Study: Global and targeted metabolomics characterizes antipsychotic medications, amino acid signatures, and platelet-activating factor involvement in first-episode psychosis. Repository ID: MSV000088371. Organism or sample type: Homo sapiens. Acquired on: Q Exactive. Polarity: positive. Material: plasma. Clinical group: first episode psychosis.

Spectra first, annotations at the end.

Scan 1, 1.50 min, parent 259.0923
s above 50% of base peak: 130.0499 [C5H8NO3+] / 84.0444 [C4H6NO+]
m 10-50%: 56.9651 / 104.1069
w below 10%: 56.0498 [C3H6N+] / 131.0533 / 85.0477
Scan 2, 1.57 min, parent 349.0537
s above 50% of base peak: 137.0458 [C5H5N4O+]
m 10-50%: 136.0619 / 97.0284 [C5H5O2+]
w below 10%: 55.0294
Scan 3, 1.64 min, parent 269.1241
s above 50% of base peak: 110.0712 [C5H8N3+]
m 10-50%: 156.0767 [C6H10N3O2+] / 269.1245 [C11H17N4O4+ (precursor)] / 56.9651 / 72.0444 [C3H6NO+] / 55.9347 / 56.0498 [C3H6N+]
w below 10%: 102.0549 / 55.0182 [C3H3O+] / 114.0549 [C5H8NO2+] / 223.1197 [C10H15N4O2+] / 83.0603 [C4H7N2+] / 93.0446 [C5H5N2+] / 81.0447 [C4H5N2+] / 95.0604 [C5H7N2+] / 54.0342 / 111.0746 / 84.0808
Scan 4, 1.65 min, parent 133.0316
s above 50% of base peak: 61.0109 [C2H5S+] / 87.0263 [C4H7S+]
m 10-50%: 133.0318 [C5H9O2S+ (precursor)] / 72.0028 / 56.9651 / 58.9953 [C2H3S+] / 85.0283 [C4H5O2+]
w below 10%: 70.9950 [C3H3S+] / 85.0105 [C4H5S+] / 53.0390 [C4H5+] / 57.0338 [C3H5O+] / 53.0025 [C3HO+] / 59.9667 / 105.0369 [C4H9OS+]
Scan 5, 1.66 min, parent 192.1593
s above 50% of base peak: 192.1595 [C9H22NO3+ (precursor)]
m 10-50%: 174.1489 [C9H20NO2+] / 59.0494 [C3H7O+] / 98.0964 [C6H12N+] / 56.9651 / 70.0651 [C4H8N+] / 56.0497 [C3H6N+]
w below 10%: 68.9973 / 84.9597 / 55.0546 [C4H7+] / 156.1384 [C9H18NO+] / 116.1068 [C6H14NO+] / 79.0541 [C6H7+] / 129.0184 / 58.9952 / 81.0700 [C6H9+] / 58.0653 [C3H8N+] / 91.9242

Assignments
1 (259.0923): Ion formula C10H15N2O6+; adduct and structure open. Class: Carboxylic acids and derivatives. (p = 1.00)
2 (349.0537): Inosine-5'-monophosphate, C10H13N4O8P, [M+H]+, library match (level 2). SMILES P(=O)(O)(O)OCC1OC(n2cnc3c(O)ncnc32)C(O)C1O. Belongs to Purine nucleotides.
3 (269.1241): Formula C11H16N4O4, ion [M+H]+. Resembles N-Acetyl-L-carnosine (CC(=O)NCCC(=O)NC(Cc1cnc[nH]1)C(=O)O) but not peak for peak; possibly an isomer. Belongs to Organic acids and derivatives / Peptidomimetics.
4 (133.0316): Likely formula C5H8O2S ([M+H]+, ion C5H9O2S+).
Ranked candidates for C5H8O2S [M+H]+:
  3-methylsulfanyloxolan-2-one, CSC1CCOC1=O 0.42
  something else 0.58
5 (192.1593): Tentative: Triisopropanolamine (C9H21NO3, [M+H]+), CC(O)CN(CC(C)O)CC(C)O, or a close isomer.
